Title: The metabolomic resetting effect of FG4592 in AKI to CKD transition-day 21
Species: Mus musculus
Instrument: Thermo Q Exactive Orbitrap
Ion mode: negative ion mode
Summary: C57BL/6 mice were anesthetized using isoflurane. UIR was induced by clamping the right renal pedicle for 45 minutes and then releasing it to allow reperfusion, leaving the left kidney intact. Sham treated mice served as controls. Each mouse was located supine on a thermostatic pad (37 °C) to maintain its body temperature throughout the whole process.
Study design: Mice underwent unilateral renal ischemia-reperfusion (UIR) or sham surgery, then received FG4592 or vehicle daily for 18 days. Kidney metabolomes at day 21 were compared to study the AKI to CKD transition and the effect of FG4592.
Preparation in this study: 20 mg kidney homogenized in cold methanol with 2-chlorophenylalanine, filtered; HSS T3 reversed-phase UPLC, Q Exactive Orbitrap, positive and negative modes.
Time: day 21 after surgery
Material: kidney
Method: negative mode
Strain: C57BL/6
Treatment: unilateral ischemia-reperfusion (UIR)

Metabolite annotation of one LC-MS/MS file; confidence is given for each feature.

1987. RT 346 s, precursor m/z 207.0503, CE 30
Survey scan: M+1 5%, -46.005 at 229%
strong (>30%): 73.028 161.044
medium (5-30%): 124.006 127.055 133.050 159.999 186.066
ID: The ion is C7H11O7-. (p = 1.00).
Peak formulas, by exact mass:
161.044 = C6H9O5- (CH2O2 lost)
133.050 = C5H9O4- (C2H2O3 lost)
73.028 = C3H5O2- (C4H6O5 lost)

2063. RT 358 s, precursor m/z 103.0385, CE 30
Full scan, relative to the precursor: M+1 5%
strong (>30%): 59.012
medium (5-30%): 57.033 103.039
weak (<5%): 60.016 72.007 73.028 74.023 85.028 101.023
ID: The ion is C4H7O3-. (p = 1.00).
Peak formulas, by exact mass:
103.039 = C4H7O3- precursor
59.012 = C2H3O2- (C2H4O lost)
57.033 = C3H5O- (CH2O2 lost)

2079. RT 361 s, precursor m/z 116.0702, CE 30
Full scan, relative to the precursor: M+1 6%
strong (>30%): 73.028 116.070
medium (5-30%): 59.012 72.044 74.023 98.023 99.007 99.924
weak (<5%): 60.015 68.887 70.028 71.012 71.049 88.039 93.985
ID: Ion C5H10NO2-, likely [M-H]- of C5H11NO2; structure open. Class: Carboxylic acids and derivatives. (p = 0.94).
Candidates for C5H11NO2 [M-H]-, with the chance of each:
VALINE, CC(C)C(N)C(=O)O, p=0.10
something else, p=0.90
Peak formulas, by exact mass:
116.070 = C5H10NO2- precursor
88.039 = C3H6NO2- (C2H4 lost)
74.023 = C2H4NO2- (C3H6 lost)
73.028 = C3H5O2- (C2H5N lost)
72.044 = C3H6NO- (C2H4O lost)
71.049 = C4H7O- (CH3NO lost)
59.012 = C2H3O2- (C3H7N lost)

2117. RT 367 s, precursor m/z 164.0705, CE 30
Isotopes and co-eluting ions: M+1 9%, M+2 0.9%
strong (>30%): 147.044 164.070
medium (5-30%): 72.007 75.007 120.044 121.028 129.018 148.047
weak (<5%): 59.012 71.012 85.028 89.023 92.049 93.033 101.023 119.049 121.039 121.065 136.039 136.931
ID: C9H11NO2, [M-H]-: Phenylalanine or an isomer (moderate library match). NC(Cc1ccccc1)C(=O)O. Belongs to Carboxylic acids and derivatives.
Peak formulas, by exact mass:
164.070 = C9H10NO2- precursor
147.044 = C9H7O2- (NH3 lost)
121.028 = C7H5O2- (C2H5N lost)
119.049 = C8H7O- (CH3NO lost)
72.007 = C2H2NO2- (C7H8 lost)

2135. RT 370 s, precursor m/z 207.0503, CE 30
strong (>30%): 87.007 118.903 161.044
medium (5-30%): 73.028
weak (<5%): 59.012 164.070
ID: The ion is C7H11O7-. (p = 0.99).
Peak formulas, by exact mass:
161.044 = C6H9O5- (CH2O2 lost)
87.007 = C3H3O3- (C4H8O4 lost)
73.028 = C3H5O2- (C4H6O5 lost)

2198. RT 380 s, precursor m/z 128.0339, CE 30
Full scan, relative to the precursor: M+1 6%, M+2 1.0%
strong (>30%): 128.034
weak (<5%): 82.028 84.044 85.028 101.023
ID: The ion is C5H6NO3-. May be an in-source fragment. (p = 0.92).
Peak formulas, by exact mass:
128.034 = C5H6NO3- precursor
101.023 = C4H5O3- (HCN lost)
85.028 = C4H5O2- (HNCO lost)
84.044 = C4H6NO- (CO2 lost)
82.028 = C4H4NO- (CH2O2 lost)

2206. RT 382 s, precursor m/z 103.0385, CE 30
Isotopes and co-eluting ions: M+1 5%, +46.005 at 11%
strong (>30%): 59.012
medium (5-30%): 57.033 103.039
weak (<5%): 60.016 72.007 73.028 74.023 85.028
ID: The ion is C4H7O3-. (p = 1.00).
Peak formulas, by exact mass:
103.039 = C4H7O3- precursor
59.012 = C2H3O2- (C2H4O lost)
57.033 = C3H5O- (CH2O2 lost)

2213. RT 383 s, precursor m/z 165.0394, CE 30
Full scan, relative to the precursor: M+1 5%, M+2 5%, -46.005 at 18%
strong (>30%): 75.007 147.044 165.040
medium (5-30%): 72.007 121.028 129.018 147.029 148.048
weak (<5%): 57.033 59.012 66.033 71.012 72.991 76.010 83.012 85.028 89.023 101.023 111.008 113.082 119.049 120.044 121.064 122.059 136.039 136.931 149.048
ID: The ion is C5H9O6-. Class: Organooxygen compounds. (p = 1.00).
Peak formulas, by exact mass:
165.040 = C5H9O6- precursor
147.029 = C5H7O5- (H2O lost)
129.018 = C5H5O4- (2 H2O lost)
111.008 = C5H3O3- (3 H2O lost)
89.023 = C3H5O3- (C2H4O3 lost)
85.028 = C4H5O2- (CH4O4 lost)
75.007 = C2H3O3- (C3H6O3 lost)
59.012 = C2H3O2- (C3H6O4 lost)
57.033 = C3H5O- (C2H4O5 lost)

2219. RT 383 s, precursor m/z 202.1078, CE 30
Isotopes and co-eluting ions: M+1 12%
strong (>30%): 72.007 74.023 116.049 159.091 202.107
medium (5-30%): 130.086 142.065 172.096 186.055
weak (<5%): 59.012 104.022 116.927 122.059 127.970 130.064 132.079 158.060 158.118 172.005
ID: Ion C9H16NO4-, likely [M-H]- of C9H17NO4; structure open. Class: Carboxylic acids and derivatives. (p = 0.97).
Peak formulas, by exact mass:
202.107 = C9H16NO4- precursor
172.096 = C8H14NO3- (CH2O lost)
158.118 = C8H16NO2- (CO2 lost)
130.086 = C6H12NO2- (C3H4O2 lost)
116.049 = C8H6N- (CH10O4 lost)
74.023 = C2H4NO2- (C7H12O2 lost)
72.007 = C2H2NO2- (C7H14O2 lost)

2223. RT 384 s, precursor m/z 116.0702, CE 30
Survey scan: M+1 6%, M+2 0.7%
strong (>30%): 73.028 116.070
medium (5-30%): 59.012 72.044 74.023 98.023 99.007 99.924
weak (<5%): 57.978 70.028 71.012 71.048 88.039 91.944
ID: Ion C5H10NO2-, likely [M-H]- of C5H11NO2; structure open. Class: Carboxylic acids and derivatives. (p = 0.98).
Candidates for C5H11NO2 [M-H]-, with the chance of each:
VALINE, CC(C)C(N)C(=O)O, p=0.10
something else, p=0.90
Peak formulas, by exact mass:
116.070 = C5H10NO2- precursor
88.039 = C3H6NO2- (C2H4 lost)
74.023 = C2H4NO2- (C3H6 lost)
73.028 = C3H5O2- (C2H5N lost)
72.044 = C3H6NO- (C2H4O lost)
71.048 = C4H7O- (CH3NO lost)
59.012 = C2H3O2- (C3H7N lost)

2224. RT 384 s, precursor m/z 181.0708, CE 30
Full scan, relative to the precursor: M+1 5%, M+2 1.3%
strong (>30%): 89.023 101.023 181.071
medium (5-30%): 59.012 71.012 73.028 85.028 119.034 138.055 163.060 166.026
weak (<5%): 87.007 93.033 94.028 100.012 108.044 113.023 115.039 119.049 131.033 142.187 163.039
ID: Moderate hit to Mannitol, OCC(O)C(O)C(O)C(O)CO; C6H14O6 as [M-H]-. The formula is firmer than the structure. Compound class: Organooxygen compounds.
Peak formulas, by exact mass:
181.071 = C6H13O6- precursor
163.060 = C6H11O5- (H2O lost)
119.034 = C4H7O4- (C2H6O2 lost)
113.023 = C5H5O3- (CH8O3 lost)
101.023 = C4H5O3- (C2H8O3 lost)
89.023 = C3H5O3- (C3H8O3 lost)
85.028 = C4H5O2- (C2H8O4 lost)
73.028 = C3H5O2- (C3H8O4 lost)
71.012 = C3H3O2- (C3H10O4 lost)
59.012 = C2H3O2- (C4H10O4 lost)

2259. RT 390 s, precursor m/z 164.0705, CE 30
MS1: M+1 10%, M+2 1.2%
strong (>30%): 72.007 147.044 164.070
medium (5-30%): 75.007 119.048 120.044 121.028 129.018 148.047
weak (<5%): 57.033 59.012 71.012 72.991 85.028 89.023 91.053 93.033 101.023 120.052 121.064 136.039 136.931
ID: Formula C9H11NO2, ion [M-H]-. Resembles Phenylalanine (NC(Cc1ccccc1)C(=O)O) but not peak for peak; possibly an isomer.
Peak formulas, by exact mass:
164.070 = C9H10NO2- precursor
147.044 = C9H7O2- (NH3 lost)
121.028 = C7H5O2- (C2H5N lost)
119.048 = C8H7O- (CH3NO lost)
72.007 = C2H2NO2- (C7H8 lost)

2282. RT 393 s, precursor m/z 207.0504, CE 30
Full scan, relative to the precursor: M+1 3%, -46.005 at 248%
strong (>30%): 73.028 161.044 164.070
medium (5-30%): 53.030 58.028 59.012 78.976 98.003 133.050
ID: The ion is C7H11O7-. (p = 1.00).
Peak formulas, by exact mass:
161.044 = C6H9O5- (CH2O2 lost)
133.050 = C5H9O4- (C2H2O3 lost)
73.028 = C3H5O2- (C4H6O5 lost)
59.012 = C2H3O2- (C5H8O5 lost)

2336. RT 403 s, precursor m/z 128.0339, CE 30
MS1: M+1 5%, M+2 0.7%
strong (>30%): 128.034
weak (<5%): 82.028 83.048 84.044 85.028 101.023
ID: The ion is C5H6NO3-. (p = 1.00).
Peak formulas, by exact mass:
128.034 = C5H6NO3- precursor
101.023 = C4H5O3- (HCN lost)
85.028 = C4H5O2- (HNCO lost)
84.044 = C4H6NO- (CO2 lost)
82.028 = C4H4NO- (CH2O2 lost)

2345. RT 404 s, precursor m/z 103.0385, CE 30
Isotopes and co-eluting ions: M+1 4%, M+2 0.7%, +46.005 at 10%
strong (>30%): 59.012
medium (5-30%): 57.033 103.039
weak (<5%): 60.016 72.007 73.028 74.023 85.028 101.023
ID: The ion is C4H7O3-. (p = 1.00).
Peak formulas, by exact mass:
103.039 = C4H7O3- precursor
59.012 = C2H3O2- (C2H4O lost)
57.033 = C3H5O- (CH2O2 lost)

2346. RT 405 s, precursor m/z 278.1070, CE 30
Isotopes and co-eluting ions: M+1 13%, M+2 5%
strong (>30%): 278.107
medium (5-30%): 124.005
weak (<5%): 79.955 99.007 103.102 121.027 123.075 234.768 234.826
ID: No annotation.

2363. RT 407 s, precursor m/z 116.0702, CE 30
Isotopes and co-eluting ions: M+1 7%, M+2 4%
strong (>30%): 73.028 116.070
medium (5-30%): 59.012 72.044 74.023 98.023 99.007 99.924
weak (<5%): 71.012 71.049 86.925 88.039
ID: Ion C5H10NO2-, likely [M-H]- of C5H11NO2; structure open. Class: Carboxylic acids and derivatives. (p = 0.97).
Peak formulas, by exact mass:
116.070 = C5H10NO2- precursor
74.023 = C2H4NO2- (C3H6 lost)
73.028 = C3H5O2- (C2H5N lost)
72.044 = C3H6NO- (C2H4O lost)
71.049 = C4H7O- (CH3NO lost)
59.012 = C2H3O2- (C3H7N lost)

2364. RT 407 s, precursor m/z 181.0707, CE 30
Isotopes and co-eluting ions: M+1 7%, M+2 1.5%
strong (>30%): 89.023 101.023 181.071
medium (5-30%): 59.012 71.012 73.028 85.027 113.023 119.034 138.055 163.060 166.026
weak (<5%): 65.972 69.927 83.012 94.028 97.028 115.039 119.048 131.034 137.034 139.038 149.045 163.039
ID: C6H14O6, [M-H]-: Mannitol or an isomer (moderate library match). OCC(O)C(O)C(O)C(O)CO. Class: Organic oxygen compounds > Organooxygen compounds.
Peak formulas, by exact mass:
181.071 = C6H13O6- precursor
163.060 = C6H11O5- (H2O lost)
149.045 = C5H9O5- (CH4O lost)
131.034 = C5H7O4- (CH6O2 lost)
119.034 = C4H7O4- (C2H6O2 lost)
115.039 = C5H7O3- (CH6O3 lost)
113.023 = C5H5O3- (CH8O3 lost)
101.023 = C4H5O3- (C2H8O3 lost)
97.028 = C5H5O2- (CH8O4 lost)
89.023 = C3H5O3- (C3H8O3 lost)
85.027 = C4H5O2- (C2H8O4 lost)
83.012 = C4H3O2- (C2H10O4 lost)
73.028 = C3H5O2- (C3H8O4 lost)
71.012 = C3H3O2- (C3H10O4 lost)
59.012 = C2H3O2- (C4H10O4 lost)
